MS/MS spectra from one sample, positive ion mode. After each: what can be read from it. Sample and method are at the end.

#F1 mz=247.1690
up to 10%: 109.1010 [C8H13+ (loss of C8H10O2)],191.1064 [C12H15O2+ (loss of C4H8)]
10 to 30%: 95.0854 [C7H11+ (loss of C9H12O2)],147.1166 [C11H15+ (loss of C5H8O2)],177.0908 [C11H13O2+ (loss of C5H10)],201.1635 [C15H21+ (loss of CH2O2)]
30 to 70%: 145.1010 [C11H13+ (loss of C5H10O2)],159.1166 [C12H15+ (loss of C4H8O2)],187.1479 [C14H19+ (loss of C2H4O2)]
over 70%: 247.1689 [C16H23O2+ (precursor)]
Call: Composition C16H23O2+; not identified further. (p = 1.00). Observed at 248 s.

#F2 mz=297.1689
10 to 30%: 107.0854 [C8H11+ (loss of C8H14O5)]
30 to 70%: 95.0854 [C7H11+],109.0647 [C7H9O+ (loss of C9H16O4)],151.0751 [C9H11O2+ (loss of C7H14O3)],225.1271 [C16H17O+ (loss of H8O4)],279.1588 [C16H23O4+ (loss of H2O)]
over 70%: 123.0802 [C8H11O+ (loss of C8H14O4)],137.0596 [C8H9O2+ (loss of C8H16O3)],243.1376 [C16H19O2+ (loss of 3 H2O)],261.1482 [C16H21O3+ (loss of 2 H2O)]
Call: Composition C16H25O5+; not identified further. (p = 1.00). Observed at 249 s.

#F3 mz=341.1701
up to 10%: 184.1329 [C10H18NO2+ (loss of C6H7NO4)],268.1734,314.1788
10 to 30%: 84.0807 [C5H10N+],323.1589 [C16H23N2O5+ (loss of H2O)]
30 to 70%: 168.1016 [C9H14NO2+ (loss of C7H11NO4)],267.1700 [C14H23N2O3+ (loss of C2H2O3)],295.1647 [C15H23N2O4+ (loss of CH2O2)],313.1753 [C15H25N2O5+ (loss of CO)]
over 70%: 341.1700 [C16H25N2O6+ (precursor)]
Call: Likely formula C16H24N2O6 ([M+H]+, ion C16H25N2O6+). (p = 0.87). Observed at 250 s.

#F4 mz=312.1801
10 to 30%: 81.0698 [C6H9+],93.0697 [C7H9+],109.0646 [C7H9O+],121.1009,135.1166 [C10H15+ (loss of C6H11NO5)],137.0595 [C8H9O2+ (loss of C8H17NO3)],138.0629,295.1533 [C16H23O5+ (loss of NH3)]
30 to 70%: 95.0854 [C7H11+]
over 70%: 153.0543 [C8H9O3+ (loss of C8H17NO2)]
Call: Likely formula C16H22O5 ([M+NH4]+, ion C16H26NO5+). (p = 0.91). Observed at 250 s.

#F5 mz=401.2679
30 to 70%: 93.0698 [C7H9+],121.1010,302.1380
over 70%: 81.0698 [C6H9+],95.0854 [C7H11+],107.0854 [C8H11+],109.1011 [C8H13+],133.1010 [C10H13+],383.2575 [C25H35O3+ (loss of H2O)],401.2683 [C25H37O4+ (precursor)]
Call: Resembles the [M+H]+ spectrum of terpestacin (CC1=CCC2(C)C(=O)C(=O)C(=C(C)CO)C2CCC(C)C(O)CCC(C)=CCC1, m/z 403.2843); the precursor differs by -H2. Formula C25H36O4, [M+H]+. Treat the relationship as a lead only. Observed at 250 s.

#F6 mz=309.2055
10 to 30%: 93.0698 [C7H9+],121.1010
30 to 70%: 71.0491 [C4H7O+],95.0854 [C7H11+],135.1166 [C10H15+ (loss of C8H14O4)],273.1844 [C18H25O2+ (loss of 2 H2O)],291.1949 [C18H27O3+ (loss of H2O)],309.2050 [C18H29O4+ (precursor)]
over 70%: 109.0646 [C7H9O+],137.0595 [C8H9O2+ (loss of C10H20O2)]
Call: Composition C18H29O4+; not identified further. (p = 0.99). Observed at 251 s.

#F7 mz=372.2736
10 to 30%: 123.1167 [C9H15+],139.1116 [C9H15O+],147.0650 [C6H11O4+],184.1693 [C11H22NO+ (loss of C9H16O4)],309.2063 [C18H29O4+ (loss of C2H9NO)]
30 to 70%: 200.1643 [C11H22NO2+ (loss of C9H16O3)],354.2631 [C20H36NO4+ (loss of H2O)]
over 70%: 116.1068 [C6H14NO+],182.1538 [C11H20NO+ (loss of C9H18O4)],372.2736 [C20H38NO5+ (precursor)]
Call: Likely formula C20H37NO5 ([M+H]+, ion C20H38NO5+). (p = 0.82). Observed at 252 s.

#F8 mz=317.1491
10 to 30%: 86.0963 [C5H12N+],162.0547 [C9H8NO2+ (loss of C8H13NO2)],255.1486 [C16H19N2O+ (loss of CH2O3)],271.1438 [C16H19N2O2+ (loss of CH2O2)]
30 to 70%: 120.0442 [C7H6NO+ (loss of C10H15NO3)],156.1017 [C8H14NO2+ (loss of C9H7NO2)],272.0905 [C15H14NO4+ (loss of C2H7N)]
over 70%: 186.0547 [C11H8NO2+ (loss of C6H13NO2)],204.0652 [C11H10NO3+ (loss of C6H11NO)],317.1491 [C17H21N2O4+ (precursor)]
Call: Likely formula C17H20N2O4 ([M+H]+, ion C17H21N2O4+). (p = 0.82). Observed at 254 s.

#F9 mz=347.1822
10 to 30%: 330.1751
over 70%: 329.1716 [C18H26NaO4+ (loss of H2O)],347.1821 [C18H28NaO5+ (precursor)]
Call: Likely formula C18H28O5 ([M+Na]+, ion C18H28NaO5+). (p = 0.96). Observed at 255 s.
Chance of each structure for C18H28O5 [M+Na]+: Hymeglusin, CC(=CC(=O)O)C=C(C)CC(C)CCCCC1OC(=O)C1CO, p=0.24 | CCC1C(=O)CC(O)C1C=CC(O)CC=CCCCCC(=O)O, p=0.07 | CCC(O)C=CC1C(O)CC(=O)C1CC=CCCCCC(=O)O, p=0.04 | CCC=CCC1C(O)CC(=O)C1C=CC(O)CCCCC(=O)O, p=0.04 | something else, p=0.61

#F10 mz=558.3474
up to 10%: 125.0959 [C8H13O+],133.0858 [C6H13O3+],216.1309,347.2055,522.1174,523.3106 [C25H47O11+ (loss of H2O + NH3)]
10 to 30%: 89.0596 [C4H9O2+],259.1535 [C13H23O5+],303.1796 [C15H27O6+]
over 70%: 215.1274 [C11H19O4+]
Call: Likely formula C25H48O12 ([M+NH4]+, ion C25H52NO12+). (p = 0.98). Observed at 256 s.
Chance of each structure for C25H48O12 [M+NH4]+: O=C(O)CCCCCCCC(=O)OCCOCCOCCOCCOCCOCCOCCOCCO (in silico), p=0.13 | O=C(CCCCCCCC(=O)OCCOCCOCCOCCO)OCCOCCOCCOCCO (in silico), p=0.09 | something else, p=0.78

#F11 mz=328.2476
10 to 30%: 125.0959 [C8H13O+],173.1170 [C9H17O3+ (loss of C9H17NO)],189.1119 [C9H17O4+ (loss of C9H17N)],293.2110 [C18H29O3+ (loss of H2O + NH3)]
30 to 70%: 71.0855 [C5H11+],139.1115 [C9H15O+ (loss of C9H19NO3)],214.1434 [C11H20NO3+ (loss of C7H14O)]
over 70%: 99.0803 [C6H11O+],142.1224 [C8H16NO+ (loss of C10H18O3)],196.1329 [C11H18NO2+ (loss of C7H16O2)]
Call: Composition C18H34NO4+; not identified further. (p = 0.99). Observed at 256 s.

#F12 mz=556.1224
up to 10%: 451.1035 [C27H17NO6+•]
10 to 30%: 338.0652 [C18H12NO6+],494.1230 [C29H20NO7+ (loss of CH2O3)],510.1175 [C29H20NO8+ (loss of CH2O2)],512.1351,526.0753 [C28H16NO10+ (loss of C2H6)],538.1125 [C30H20NO9+ (loss of H2O)],541.0997 [C29H19NO10+•]
30 to 70%: 466.1278 [C28H20NO6+ (loss of C2H2O4)]
over 70%: 556.1223 [C30H22NO10+ (precursor)]
Call: Likely formula C30H21NO10 ([M+H]+, ion C30H22NO10+). (p = 0.97). Observed at 257 s.

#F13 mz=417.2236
up to 10%: 177.0519 [C8H10NaO3+],193.0470 [C8H10NaO4+],264.1648,270.0757,271.0830,376.0829,399.1712
10 to 30%: 247.1665 [C14H24NaO2+ (loss of C8H10O4)]
30 to 70%: 263.1613 [C14H24NaO3+ (loss of C8H10O3)]
over 70%: 417.2250 [C22H34NaO6+ (precursor)]
Call: Likely formula C22H34O6 ([M+Na]+, ion C22H34NaO6+). Class: Prenol lipids. (p = 0.94). Observed at 257 s.
Chance of each structure for C22H34O6 [M+Na]+: Guignardone W, COC1CC(O)C2=C(CC3C(C(C)=CCC(O)C(C)(C)O)CCC3(C)O2)C1=O, p=0.15 | something else, p=0.85

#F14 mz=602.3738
up to 10%: 177.0880,283.1505,347.2057,567.3357 [C27H51O12+ (loss of H2O + NH3)]
10 to 30%: 89.0595 [C4H9O2+],133.0857 [C6H13O3+],207.0985,259.1535 [C13H23O5+],303.1795 [C15H27O6+]
over 70%: 215.1274 [C11H19O4+]
Call: Likely formula C27H52O13 ([M+NH4]+, ion C27H56NO13+). (p = 0.96). Observed at 259 s.
Chance of each structure for C27H52O13 [M+NH4]+: O=C(O)CCCCCCCC(=O)OCCOCCOCCOCCOCCOCCOCCOCCOCCO (in silico), p=0.15 | O=C(CCCCCCCC(=O)OCCOCCOCCOCCOCCO)OCCOCCOCCOCCO (in silico), p=0.07 | something else, p=0.78

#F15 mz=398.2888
up to 10%: 69.0699 [C5H9+],98.0963 [C6H12N+],139.1115 [C9H15O+],157.1220 [C9H17O2+],380.2802 [C22H38NO4+ (loss of H2O)]
10 to 30%: 112.0755 [C6H10NO+],196.1693 [C12H22NO+],284.1851 [C15H26NO4+ (loss of C7H14O)]
30 to 70%: 70.0651 [C4H8N+]
over 70%: 398.2895 [C22H40NO5+ (precursor)]
Call: Tentative composition C22H40NO5+. (p = 0.81). Observed at 260 s.

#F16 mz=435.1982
up to 10%: 234.1484,404.2116,418.1892
10 to 30%: 125.0207 [C4H6NaO3+],316.1591,400.1801
30 to 70%: 403.2079,417.1864 [C21H30NaO7+ (loss of H2O)]
over 70%: 315.1559 [C17H24NaO4+ (loss of C4H8O4)],399.1767
Call: Likely formula C21H32O8 ([M+Na]+, ion C21H32NaO8+). (p = 0.91). Observed at 261 s.

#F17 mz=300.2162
30 to 70%: 81.0698 [C6H9+],109.1010 [C8H13+ (loss of C8H17NO4)],153.0907 [C9H13O2+ (loss of C7H17NO2)],272.0916
over 70%: 93.0698 [C7H9+],99.0803 [C6H11O+],163.0725,177.0884,247.1689 [C16H23O2+ (loss of 2 H2O + NH3)],265.1800 [C16H25O3+ (loss of H2O + NH3)]
Call: Likely formula C16H26O4 ([M+NH4]+, ion C16H30NO4+). (p = 0.96). Observed at 262 s.

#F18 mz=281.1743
30 to 70%: 71.0855 [C5H11+],81.0698 [C6H9+],99.0803 [C6H11O+ (loss of C10H14O3)],107.0854 [C8H11+ (loss of C8H14O4)],119.0853 [C9H11+ (loss of C7H14O4)],143.1064 [C8H15O2+ (loss of C8H10O2)],245.1532 [C16H21O2+ (loss of 2 H2O)],258.0913,281.1756 [C16H25O4+ (precursor)]
over 70%: 263.1637 [C16H23O3+ (loss of H2O)]
Call: Composition C16H25O4+; not identified further. (p = 1.00). Observed at 263 s.

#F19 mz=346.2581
10 to 30%: 67.0543 [C5H7+],81.0698 [C6H9+],95.0854 [C7H11+],107.0854 [C8H11+],189.1119 [C9H17O4+ (loss of C9H19NO)]
30 to 70%: 109.1010 [C8H13+],155.1063 [C9H15O2+ (loss of C9H21NO3)],275.2000 [C18H27O2+ (loss of H9NO3)],329.1721
over 70%: 173.1170 [C9H17O3+ (loss of C9H19NO2)]
Call: Likely formula C18H32O5 ([M+NH4]+, ion C18H36NO5+). Class: Fatty Acyls. (p = 0.97). Observed at 263 s.

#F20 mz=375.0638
up to 10%: 256.0423 [C14H10NO2S+ (loss of C3H5NO4)],286.0526 [C15H12NO3S+ (loss of C2H3NO3)],333.0749,359.0402
10 to 30%: 284.0370 [C15H10NO3S+ (loss of C2H5NO3)]
30 to 70%: 312.0319 [C16H10NO4S+ (loss of CH5NO2)],314.0475 [C16H12NO4S+ (loss of CH3NO2)],358.0353,375.0635 [C17H15N2O6S+ (precursor)]
over 70%: 357.0531 [C17H13N2O5S+ (loss of H2O)]
Call: Likely formula C17H14N2O6S ([M+H]+, ion C17H15N2O6S+). (p = 0.98). Observed at 264 s.

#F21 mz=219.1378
up to 10%: 105.0698 [C8H9+ (loss of C6H10O2)],131.0853 [C10H11+ (loss of C4H8O2)],150.0993,173.1322 [C13H17+ (loss of CH2O2)],183.1166 [C14H15+ (loss of 2 H2O)],201.1272 [C14H17O+ (loss of H2O)]
10 to 30%: 159.1165 [C12H15+ (loss of C2H4O2)]
over 70%: 149.0959 [C10H13O+ (loss of C4H6O)],219.1375 [C14H19O2+ (precursor)]
Call: Composition C14H19O2+; not identified further. (p = 1.00). Observed at 265 s.

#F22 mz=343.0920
up to 10%: 81.0698 [C6H9+],95.0490 [C6H7O+],109.1010,145.1009,203.1047,280.0600 [C16H10NO4+ (loss of CH5NO2)]
10 to 30%: 282.0756 [C16H12NO4+ (loss of CH3NO2)],326.0611
30 to 70%: 343.0915 [C17H15N2O6+ (precursor)]
over 70%: 325.0812 [C17H13N2O5+ (loss of H2O)]
Call: Tentative composition C17H15N2O6+. (p = 0.76). Observed at 266 s.

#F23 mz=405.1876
up to 10%: 137.0596 [C8H9O2+],346.1700,387.2141
30 to 70%: 345.1664 [C18H26NaO5+ (loss of C2H4O2)]
over 70%: 405.1867 [C20H30NaO7+ (precursor)]
Call: Likely formula C20H30O7 ([M+Na]+, ion C20H30NaO7+). (p = 0.95). Observed at 267 s.
Chance of each structure for C20H30O7 [M+Na]+: CC(=O)OCC1(C)C(OC(C)=O)CCC2(C)C(CCC(=O)O)C(=O)CCC12, p=0.05 | COC1C=C(C)CC(O)C2(O)C(CC2(C)COC(C)=O)C(COC(C)=O)=C1, p=0.04 | CC(=O)OCC12CCC(C)=CC1OC1C(O)C(OC(C)=O)C2(C)C1(C)CO, p=0.04 | something else, p=0.87

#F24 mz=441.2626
10 to 30%: 311.1996 [C21H27O2+ (loss of C6H10O3)]
30 to 70%: 113.0595 [C6H9O2+],143.0853 [C11H11+],263.1426 [C19H19O+ (loss of C8H18O4)],403.2083,405.2431 [C27H33O3+ (loss of 2 H2O)],423.2511 [C27H35O4+ (loss of H2O)]
over 70%: 85.0647 [C5H9O+],281.1531 [C19H21O2+ (loss of C8H16O3)],441.2638 [C27H37O5+ (precursor)]
Call: Composition C27H37O5+; not identified further. (p = 1.00). Observed at 268 s.

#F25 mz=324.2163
30 to 70%: 81.0698 [C6H9+],93.0697 [C7H9+],95.0854 [C7H11+],119.0853 [C9H11+],133.1010 [C10H13+ (loss of C8H17NO4)],161.0959 [C11H13O+ (loss of C7H17NO3)],165.0908 [C10H13O2+ (loss of C8H17NO2)]
over 70%: 109.0646 [C7H9O+],137.0595 [C8H9O2+ (loss of C10H21NO2)],289.1795 [C18H25O3+ (loss of H2O + NH3)]
Call: Composition C18H30NO4+; not identified further. (p = 1.00). Observed at 269 s.

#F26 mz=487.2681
10 to 30%: 95.0854 [C7H11+],121.1010,357.2059 [C22H29O4+ (loss of C6H10O3)]
30 to 70%: 71.0491 [C4H7O+],83.0854 [C6H11+],111.0802 [C7H11O+],123.1166 [C9H15+],251.0902 [C13H15O5+]
over 70%: 469.2585 [C28H37O6+ (loss of H2O)],487.2679 [C28H39O7+ (precursor)]
Call: Composition C28H39O7+; not identified further. (p = 0.99). Observed at 270 s.

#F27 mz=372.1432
up to 10%: 271.0834,310.1068 [C18H16NO4+ (loss of C2H6O2)]
10 to 30%: 336.1223 [C20H18NO4+ (loss of 2 H2O)],355.1360
over 70%: 354.1328 [C20H20NO5+ (loss of H2O)]
Call: Likely formula C20H21NO6 ([M+H]+, ion C20H22NO6+). (p = 0.96). Observed at 270 s.

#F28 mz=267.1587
up to 10%: 175.1479 [C13H19+ (loss of C2H4O4)],185.1322 [C14H17+ (loss of CH6O4)],213.1271 [C15H17O+ (loss of 3 H2O)],221.1533 [C14H21O2+ (loss of CH2O2)]
10 to 30%: 107.0854 [C8H11+ (loss of C7H12O4)],111.0439 [C6H7O2+ (loss of C9H16O2)],203.1428 [C14H19O+ (loss of CH2O2 + H2O)]
30 to 70%: 249.1482 [C15H21O3+ (loss of H2O)],267.1591 [C15H23O4+ (precursor)]
over 70%: 137.0595 [C8H9O2+ (loss of C7H14O2)]
Call: Composition C15H23O4+; not identified further. (p = 1.00). Observed at 271 s.

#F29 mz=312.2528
10 to 30%: 81.0698 [C6H9+],97.1010 [C7H13+],125.0959 [C8H13O+ (loss of C10H21NO2)],189.1118,256.1804,277.2157 [C18H29O2+ (loss of H2O + NH3)]
30 to 70%: 126.1275,140.1432,312.2525 [C18H34NO3+ (precursor)]
over 70%: 142.1588
Call: Composition C18H34NO3+; not identified further. (p = 0.99). Observed at 274 s.

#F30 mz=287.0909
up to 10%: 113.0595 [C6H9O2+ (loss of C10H6O3)],145.1010,147.1167,159.1165,226.1218,243.0648 [C14H11O4+ (loss of C2H4O)],269.1893,273.0711
10 to 30%: 272.0675 [C15H12O5+•]
over 70%: 287.0909 [C16H15O5+ (precursor)]
Call: Likely formula C16H14O5 ([M+H]+, ion C16H15O5+). (p = 1.00). Observed at 275 s.
Chance of each structure for C16H14O5 [M+H]+: Lichexanthone, COc1cc(C)c2c(=O)c3c(O)cc(OC)cc3oc2c1, p=0.17 | Heminigerone, COc1cc(OC)c2c(O)c3c(=O)cc(C)oc3cc2c1, p=0.10 | Flavasperone, COc1cc(OC)c2c(c1)cc(O)c1c(=O)cc(C)oc12, p=0.07 | 1-hydroxy-6,8-dimethoxy-3-methylxanthone, COc1cc(OC)c2c(=O)c3c(O)cc(C)cc3oc2c1, p=0.05 | COc1cc(C)c2c(=O)c3c(OC)cc(O)cc3oc2c1, p=0.04 | something else, p=0.57

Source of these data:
Sample origin: Alternaria
Acquired on: Q Exactive
Study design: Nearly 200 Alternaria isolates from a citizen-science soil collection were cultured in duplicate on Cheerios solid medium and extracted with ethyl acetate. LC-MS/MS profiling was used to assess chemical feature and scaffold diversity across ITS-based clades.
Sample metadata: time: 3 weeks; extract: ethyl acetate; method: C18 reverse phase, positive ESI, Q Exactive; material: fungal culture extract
Study: Chemical and Genetic Fungal Diversity
